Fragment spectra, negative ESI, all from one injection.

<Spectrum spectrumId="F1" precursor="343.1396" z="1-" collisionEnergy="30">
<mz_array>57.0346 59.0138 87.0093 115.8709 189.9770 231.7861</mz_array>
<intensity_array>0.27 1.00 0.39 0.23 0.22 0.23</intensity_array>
<ion>"C3H5O-" "C2H3O2-" "C3H3O3-" "" "" ""</ion>
</Spectrum>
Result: Composition C16H23O8-; not identified further. Estimated probability 0.99. RT 436 s.

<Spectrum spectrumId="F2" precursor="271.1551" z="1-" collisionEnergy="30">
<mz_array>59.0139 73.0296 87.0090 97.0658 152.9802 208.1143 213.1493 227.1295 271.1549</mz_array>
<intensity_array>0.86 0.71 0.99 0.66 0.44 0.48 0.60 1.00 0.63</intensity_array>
<ion>"C2H3O2-" "C3H5O2-" "C3H3O3-" "C6H9O-" "" "" "C12H21O3- (C2H2O2 lost)" "C12H19O4- (C2H4O lost)" "C14H23O5- (precursor)"</ion>
</Spectrum>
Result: Composition C14H23O5-; not identified further. Estimated probability 0.99. RT 446 s.

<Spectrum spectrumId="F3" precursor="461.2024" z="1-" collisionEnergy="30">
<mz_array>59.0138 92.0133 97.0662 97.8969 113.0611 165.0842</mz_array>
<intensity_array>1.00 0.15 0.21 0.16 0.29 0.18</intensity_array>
<ion>"C2H3O2-" "" "C6H9O-" "" "C6H9O2-" ""</ion>
</Spectrum>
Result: Composition C21H33O11-; not identified further. Estimated probability 0.97. RT 359 s.

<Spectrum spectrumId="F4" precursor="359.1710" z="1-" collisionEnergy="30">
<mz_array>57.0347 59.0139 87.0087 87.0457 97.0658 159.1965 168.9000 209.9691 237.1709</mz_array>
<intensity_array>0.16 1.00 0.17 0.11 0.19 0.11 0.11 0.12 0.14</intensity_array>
<ion>"C3H5O-" "C2H3O2-" "C3H3O3-" "C4H7O2-" "C6H9O-" "" "" "" ""</ion>
</Spectrum>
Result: Composition C17H27O8-; not identified further. Estimated probability 0.99. RT 428 s.

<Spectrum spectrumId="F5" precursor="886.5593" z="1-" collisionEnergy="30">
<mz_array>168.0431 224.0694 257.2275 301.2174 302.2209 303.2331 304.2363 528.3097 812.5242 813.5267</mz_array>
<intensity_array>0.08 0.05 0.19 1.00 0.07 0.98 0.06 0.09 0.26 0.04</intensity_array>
<ion>"C4H11NO4P-" "C7H15NO5P-" "C19H29-" "C20H29O2-" "" "C20H31O2-" "" "C27H47NO7P-" "C47H75NO8P- (C3H6O2 lost)" ""</ion>
</Spectrum>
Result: [M+CH3COO]- of PC 20:4_20:5, C48H78NO8P (rule-based lipid annotation). Chain lengths come from the fragments; sn-positions and double-bond positions are open. RT 439 s.

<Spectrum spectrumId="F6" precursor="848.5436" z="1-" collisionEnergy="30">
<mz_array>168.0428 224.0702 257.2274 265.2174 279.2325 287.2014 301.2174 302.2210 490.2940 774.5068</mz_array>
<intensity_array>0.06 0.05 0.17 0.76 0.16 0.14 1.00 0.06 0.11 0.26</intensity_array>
<ion>"C4H11NO4P-" "C7H15NO5P-" "C19H29-" "C17H29O2-" "C18H31O2-" "C19H27O2-" "C20H29O2-" "" "C24H45NO7P-" "C44H73NO8P- (C3H6O2 lost)"</ion>
</Spectrum>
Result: phosphatidylcholine; PC 17:2_20:5; C45H76NO8P; [M+CH3COO]-. RT 432 s.

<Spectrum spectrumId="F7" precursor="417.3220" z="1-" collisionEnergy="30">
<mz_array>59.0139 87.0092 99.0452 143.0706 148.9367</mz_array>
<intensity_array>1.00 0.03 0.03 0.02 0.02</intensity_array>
<ion>"C2H3O2-" "" "" "" ""</ion>
</Spectrum>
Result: Composition C23H45O6-; not identified further. Estimated probability 0.91. RT 327 s.

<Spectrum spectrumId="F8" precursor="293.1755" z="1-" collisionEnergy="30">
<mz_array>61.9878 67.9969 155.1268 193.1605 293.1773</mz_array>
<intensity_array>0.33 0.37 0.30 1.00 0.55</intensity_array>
<ion>"" "" "" "C13H21O-" "C17H25O4- (precursor)"</ion>
</Spectrum>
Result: Composition C17H25O4-; not identified further. Estimated probability 0.97. RT 374 s.

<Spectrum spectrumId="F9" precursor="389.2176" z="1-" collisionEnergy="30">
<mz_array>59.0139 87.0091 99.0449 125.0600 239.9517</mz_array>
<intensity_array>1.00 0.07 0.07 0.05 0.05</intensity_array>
<ion>"C2H3O2-" "C3H3O3-" "C5H7O2-" "C7H9O2-" ""</ion>
</Spectrum>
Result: Composition C19H33O8-; not identified further. Estimated probability 0.95. RT 356 s.

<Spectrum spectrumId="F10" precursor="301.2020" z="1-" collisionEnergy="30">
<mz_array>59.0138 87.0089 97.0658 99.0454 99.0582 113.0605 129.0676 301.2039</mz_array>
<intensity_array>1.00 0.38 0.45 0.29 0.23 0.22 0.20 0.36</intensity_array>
<ion>"C2H3O2-" "C3H3O3-" "C6H9O-" "C5H7O2-" "" "C6H9O2-" "" "C16H29O5- (precursor)"</ion>
</Spectrum>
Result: Composition C16H29O5-; not identified further. Estimated probability 0.97. RT 427 s.

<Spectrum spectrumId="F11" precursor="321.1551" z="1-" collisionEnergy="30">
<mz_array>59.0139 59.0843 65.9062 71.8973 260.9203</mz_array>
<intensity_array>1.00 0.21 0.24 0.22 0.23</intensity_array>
<ion>"C2H3O2-" "" "" "" ""</ion>
</Spectrum>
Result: Composition C14H25O8-; not identified further. Estimated probability 0.94. RT 366 s.

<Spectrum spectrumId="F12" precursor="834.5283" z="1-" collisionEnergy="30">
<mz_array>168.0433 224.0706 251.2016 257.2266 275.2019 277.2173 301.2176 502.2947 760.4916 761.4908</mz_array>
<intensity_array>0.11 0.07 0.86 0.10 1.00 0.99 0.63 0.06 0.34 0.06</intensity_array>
<ion>"C4H11NO4P-" "" "C16H27O2-" "C19H29-" "C18H27O2-" "C18H29O2-" "C20H29O2-" "C25H45NO7P-" "C43H71NO8P- (C3H6O2 lost)" ""</ion>
</Spectrum>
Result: Fragments are those of a phosphatidylcholine. Mass fits PC 36:7, C44H74NO8P, as [M+CH3COO]-. RT 387 s.

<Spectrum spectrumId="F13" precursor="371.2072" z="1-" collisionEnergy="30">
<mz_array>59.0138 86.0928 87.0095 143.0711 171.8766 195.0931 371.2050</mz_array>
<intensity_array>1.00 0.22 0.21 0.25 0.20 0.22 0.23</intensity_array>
<ion>"C2H3O2-" "" "C3H3O3-" "C7H11O3-" "" "" "C19H31O7- (precursor)"</ion>
</Spectrum>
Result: Composition C19H31O7-; not identified further. Estimated probability 0.96. RT 441 s.

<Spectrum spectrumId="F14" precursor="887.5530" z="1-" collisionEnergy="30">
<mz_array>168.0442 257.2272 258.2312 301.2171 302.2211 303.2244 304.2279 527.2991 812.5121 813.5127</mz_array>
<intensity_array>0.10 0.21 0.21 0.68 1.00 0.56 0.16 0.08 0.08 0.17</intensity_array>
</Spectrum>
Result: Not annotated. RT 392 s.

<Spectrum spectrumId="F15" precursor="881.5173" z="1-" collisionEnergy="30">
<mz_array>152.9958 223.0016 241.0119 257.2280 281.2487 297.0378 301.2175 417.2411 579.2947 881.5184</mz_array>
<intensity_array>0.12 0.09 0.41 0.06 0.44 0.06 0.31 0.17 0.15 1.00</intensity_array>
<ion>"C3H6O5P-" "C6H8O7P-" "C6H10O8P-" "C19H29-" "C18H33O2-" "C9H14O9P-" "C20H29O2-" "C21H38O6P-" "C27H48O11P-" "C47H78O13P- (precursor)"</ion>
</Spectrum>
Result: phosphatidylinositol; PI 18:1_20:5; C47H79O13P; [M-H]-. RT 443 s.

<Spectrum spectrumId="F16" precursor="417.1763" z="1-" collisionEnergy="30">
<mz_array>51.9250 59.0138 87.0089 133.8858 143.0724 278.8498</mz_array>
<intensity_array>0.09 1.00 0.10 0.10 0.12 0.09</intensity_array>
<ion>"" "C2H3O2-" "C3H3O3-" "" "" ""</ion>
</Spectrum>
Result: Composition C19H29O10-; not identified further. Estimated probability 0.98. RT 409 s.

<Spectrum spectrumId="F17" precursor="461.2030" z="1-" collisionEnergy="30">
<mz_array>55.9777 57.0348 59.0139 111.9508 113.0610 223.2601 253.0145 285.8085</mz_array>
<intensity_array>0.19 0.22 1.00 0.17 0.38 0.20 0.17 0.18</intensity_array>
<ion>"" "C3H5O-" "C2H3O2-" "" "C6H9O2-" "" "" ""</ion>
</Spectrum>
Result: Composition C21H33O11-; not identified further. Estimated probability 0.92. RT 329 s.

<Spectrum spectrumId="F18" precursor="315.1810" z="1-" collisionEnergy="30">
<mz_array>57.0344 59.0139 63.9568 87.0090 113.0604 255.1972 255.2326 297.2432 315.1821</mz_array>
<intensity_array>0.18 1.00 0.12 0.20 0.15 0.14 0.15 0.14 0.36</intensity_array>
<ion>"C3H5O-" "C2H3O2-" "" "C3H3O3-" "C6H9O2-" "" "" "" "C16H27O6- (precursor)"</ion>
</Spectrum>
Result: Composition C16H27O6-; not identified further. Estimated probability 0.99. RT 378 s.

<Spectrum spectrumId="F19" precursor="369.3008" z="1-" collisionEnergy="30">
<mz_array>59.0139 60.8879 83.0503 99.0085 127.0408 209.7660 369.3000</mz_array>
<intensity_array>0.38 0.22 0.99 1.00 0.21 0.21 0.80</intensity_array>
<ion>"C2H3O2-" "" "C5H7O-" "C4H3O3-" "C6H7O3-" "" "C22H41O4- (precursor)"</ion>
</Spectrum>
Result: C22H41O4-; most likely C22H42O4 as [M-H]-. No structure assigned. Estimated probability 0.95. RT 340 s.
Ranked candidates for C22H42O4 [M-H]-: 12% 4-octadecoxy-4-oxobutanoic acid, CCCCCCCCCCCCCCCCCCOC(=O)CCC(=O)O | 4% 4-(16-methylheptadecoxy)-4-oxobutanoic acid, CC(C)CCCCCCCCCCCCCCCOC(=O)CCC(=O)O | 3% Di(2-ethylhexyl) adipate, CCCCC(CC)COC(=O)CCCCC(=O)OCC(CC)CCCC | 81% other

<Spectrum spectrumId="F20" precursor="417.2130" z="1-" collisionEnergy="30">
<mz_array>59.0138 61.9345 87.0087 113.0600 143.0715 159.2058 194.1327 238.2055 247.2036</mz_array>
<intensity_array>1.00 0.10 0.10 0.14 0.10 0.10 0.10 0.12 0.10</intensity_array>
<ion>"C2H3O2-" "" "C3H3O3-" "C6H9O2-" "C7H11O3-" "" "" "" ""</ion>
</Spectrum>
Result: Composition C20H33O9-; not identified further. Estimated probability 0.95. RT 363 s.

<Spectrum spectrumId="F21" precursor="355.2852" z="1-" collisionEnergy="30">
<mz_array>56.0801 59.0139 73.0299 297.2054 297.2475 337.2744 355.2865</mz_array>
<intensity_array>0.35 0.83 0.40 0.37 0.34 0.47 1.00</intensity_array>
<ion>"" "C2H3O2-" "C3H5O2-" "" "" "C21H37O3- (H2O lost)" "C21H39O4- (precursor)"</ion>
</Spectrum>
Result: Composition C21H39O4-; not identified further. Estimated probability 0.98. RT 394 s.

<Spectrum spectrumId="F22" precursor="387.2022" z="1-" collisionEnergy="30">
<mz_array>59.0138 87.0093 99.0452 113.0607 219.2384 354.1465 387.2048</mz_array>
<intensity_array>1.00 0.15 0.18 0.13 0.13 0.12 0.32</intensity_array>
<ion>"C2H3O2-" "C3H3O3-" "C5H7O2-" "C6H9O2-" "" "" "C19H31O8- (precursor)"</ion>
</Spectrum>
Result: Composition C19H31O8-; not identified further. Estimated probability 0.99. RT 399 s.

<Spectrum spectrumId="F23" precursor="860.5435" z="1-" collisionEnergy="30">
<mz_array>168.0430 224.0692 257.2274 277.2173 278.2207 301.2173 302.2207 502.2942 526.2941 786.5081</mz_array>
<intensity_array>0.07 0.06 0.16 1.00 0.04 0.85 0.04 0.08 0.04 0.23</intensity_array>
<ion>"C4H11NO4P-" "C7H15NO5P-" "C19H29-" "C18H29O2-" "" "C20H29O2-" "" "C25H45NO7P-" "" "C45H73NO8P- (C3H6O2 lost)"</ion>
</Spectrum>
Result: Head-group and chain ions give phosphatidylcholine: PC 18:3_20:5, C46H76NO8P, [M+CH3COO]-. Double-bond positions are not determined. RT 422 s.

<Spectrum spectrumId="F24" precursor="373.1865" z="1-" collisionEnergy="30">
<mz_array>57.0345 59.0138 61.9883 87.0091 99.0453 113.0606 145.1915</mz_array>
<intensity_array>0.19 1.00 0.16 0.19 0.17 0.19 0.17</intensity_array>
<ion>"C3H5O-" "C2H3O2-" "" "C3H3O3-" "C5H7O2-" "C6H9O2-" ""</ion>
</Spectrum>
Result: Composition C18H29O8-; not identified further. Estimated probability 0.98. RT 375 s.

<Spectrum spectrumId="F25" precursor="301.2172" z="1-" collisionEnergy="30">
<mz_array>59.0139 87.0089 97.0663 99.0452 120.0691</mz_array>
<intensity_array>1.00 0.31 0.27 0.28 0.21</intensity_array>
<ion>"C2H3O2-" "" "C6H9O-" "C5H7O2-" ""</ion>
</Spectrum>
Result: Composition C20H29O2-; not identified further. Possibly formed in the source. Estimated probability 0.92. RT 380 s.

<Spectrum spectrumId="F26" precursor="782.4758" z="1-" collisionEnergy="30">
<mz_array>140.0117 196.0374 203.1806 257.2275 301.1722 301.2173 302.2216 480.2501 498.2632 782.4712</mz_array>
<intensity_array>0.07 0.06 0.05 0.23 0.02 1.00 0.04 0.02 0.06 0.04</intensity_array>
<ion>"C2H7NO4P-" "C5H11NO5P-" "C15H23-" "C19H29-" "" "C20H29O2-" "" "" "C25H41NO7P-" "C45H69NO8P- (precursor)"</ion>
</Spectrum>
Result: Fragments are those of a phosphatidylethanolamine. Mass fits PE 20:5_20:5, C45H70NO8P, as [M-H]-. RT 422 s.

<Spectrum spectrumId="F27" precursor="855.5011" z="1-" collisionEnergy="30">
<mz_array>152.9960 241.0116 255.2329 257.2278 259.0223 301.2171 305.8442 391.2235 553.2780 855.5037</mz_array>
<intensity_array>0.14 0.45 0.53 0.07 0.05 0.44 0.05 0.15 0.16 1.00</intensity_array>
<ion>"C3H6O5P-" "C6H10O8P-" "C16H31O2-" "C19H29-" "C6H12O9P-" "C20H29O2-" "" "" "C25H46O11P-" "C45H76O13P- (precursor)"</ion>
</Spectrum>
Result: phosphatidylinositol; PI 16:0_20:5; C45H77O13P; [M-H]-. Double-bond positions are not determined. RT 441 s.

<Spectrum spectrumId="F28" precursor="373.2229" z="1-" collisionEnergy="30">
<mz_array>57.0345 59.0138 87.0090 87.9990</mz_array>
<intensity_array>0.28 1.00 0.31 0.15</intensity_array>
<ion>"C3H5O-" "C2H3O2-" "C3H3O3-" ""</ion>
</Spectrum>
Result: Composition C19H33O7-; not identified further. Estimated probability 0.96. RT 391 s.

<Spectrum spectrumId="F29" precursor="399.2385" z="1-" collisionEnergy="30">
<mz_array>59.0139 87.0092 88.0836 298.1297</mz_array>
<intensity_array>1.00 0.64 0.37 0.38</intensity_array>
<ion>"C2H3O2-" "C3H3O3-" "" ""</ion>
</Spectrum>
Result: Composition C21H35O7-; not identified further. Estimated probability 0.94. RT 432 s.

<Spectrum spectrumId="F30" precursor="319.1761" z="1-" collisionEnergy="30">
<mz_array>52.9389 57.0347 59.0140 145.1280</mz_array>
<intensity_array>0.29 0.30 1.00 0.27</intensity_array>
<ion>"" "C3H5O-" "C2H3O2-" ""</ion>
</Spectrum>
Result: Composition C15H27O7-; not identified further. Estimated probability 0.93. RT 442 s.

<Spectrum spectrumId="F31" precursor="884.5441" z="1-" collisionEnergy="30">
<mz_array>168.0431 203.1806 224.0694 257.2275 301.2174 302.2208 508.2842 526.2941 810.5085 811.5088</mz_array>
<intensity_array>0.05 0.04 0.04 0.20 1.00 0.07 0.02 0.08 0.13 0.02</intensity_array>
<ion>"C4H11NO4P-" "" "" "C19H29-" "C20H29O2-" "" "" "C27H45NO7P-" "C47H73NO8P- (C3H6O2 lost)" ""</ion>
</Spectrum>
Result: Head-group and chain ions give phosphatidylcholine: PC 20:5_20:5, C48H76NO8P, [M+CH3COO]-. RT 397 s.

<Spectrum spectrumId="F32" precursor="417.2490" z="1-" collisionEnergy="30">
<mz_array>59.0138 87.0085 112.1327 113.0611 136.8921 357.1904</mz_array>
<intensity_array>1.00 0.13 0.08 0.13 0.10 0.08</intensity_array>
<ion>"C2H3O2-" "C3H3O3-" "" "C6H9O2-" "" ""</ion>
</Spectrum>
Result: Composition C21H37O8-; not identified further. Estimated probability 0.95. RT 426 s.

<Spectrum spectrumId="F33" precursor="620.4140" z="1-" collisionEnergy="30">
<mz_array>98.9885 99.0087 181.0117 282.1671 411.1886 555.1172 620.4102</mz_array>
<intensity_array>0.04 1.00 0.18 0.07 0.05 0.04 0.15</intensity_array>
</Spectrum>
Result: No annotation. RT 402 s.

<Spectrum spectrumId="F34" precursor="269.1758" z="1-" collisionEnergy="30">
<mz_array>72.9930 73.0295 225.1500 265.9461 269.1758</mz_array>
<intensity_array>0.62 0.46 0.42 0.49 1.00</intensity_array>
<ion>"C2HO3-" "C3H5O2-" "C13H21O3- (C2H4O lost)" "" "C15H25O4- (precursor)"</ion>
</Spectrum>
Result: Composition C15H25O4-; not identified further. Estimated probability 0.90. RT 368 s.

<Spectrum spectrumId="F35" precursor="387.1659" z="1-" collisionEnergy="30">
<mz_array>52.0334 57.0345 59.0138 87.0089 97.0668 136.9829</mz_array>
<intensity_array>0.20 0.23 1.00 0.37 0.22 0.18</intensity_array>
<ion>"" "C3H5O-" "C2H3O2-" "C3H3O3-" "C6H9O-" ""</ion>
</Spectrum>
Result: Composition C18H27O9-; not identified further. Estimated probability 0.98. RT 415 s.

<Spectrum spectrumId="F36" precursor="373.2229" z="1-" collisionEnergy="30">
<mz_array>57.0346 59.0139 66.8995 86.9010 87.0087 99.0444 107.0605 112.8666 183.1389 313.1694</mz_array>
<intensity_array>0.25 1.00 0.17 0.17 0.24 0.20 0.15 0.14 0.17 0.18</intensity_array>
<ion>"C3H5O-" "C2H3O2-" "" "" "C3H3O3-" "C5H7O2-" "" "" "C11H19O2-" ""</ion>
</Spectrum>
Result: Composition C19H33O7-; not identified further. Estimated probability 0.95. RT 432 s.

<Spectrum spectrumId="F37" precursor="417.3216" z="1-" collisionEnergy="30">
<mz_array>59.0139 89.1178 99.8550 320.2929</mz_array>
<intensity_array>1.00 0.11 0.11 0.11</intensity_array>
<ion>"C2H3O2-" "" "" ""</ion>
</Spectrum>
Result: Composition C23H45O6-; not identified further. Estimated probability 0.92. RT 400 s.

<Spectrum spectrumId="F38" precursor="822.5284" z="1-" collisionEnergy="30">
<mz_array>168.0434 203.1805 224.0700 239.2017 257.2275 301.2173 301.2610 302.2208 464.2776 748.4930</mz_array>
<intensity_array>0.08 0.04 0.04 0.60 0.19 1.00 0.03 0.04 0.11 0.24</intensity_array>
<ion>"C4H11NO4P-" "" "C7H15NO5P-" "C15H27O2-" "C19H29-" "C20H29O2-" "" "" "C22H43NO7P-" "C42H71NO8P- (C3H6O2 lost)"</ion>
</Spectrum>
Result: Fragments are those of a phosphatidylcholine. Mass fits PC 15:1_20:5, C43H74NO8P, as [M+CH3COO]-. RT 423 s.

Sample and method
MS platform: Thermo Orbitrap ID-X Tribrid
Run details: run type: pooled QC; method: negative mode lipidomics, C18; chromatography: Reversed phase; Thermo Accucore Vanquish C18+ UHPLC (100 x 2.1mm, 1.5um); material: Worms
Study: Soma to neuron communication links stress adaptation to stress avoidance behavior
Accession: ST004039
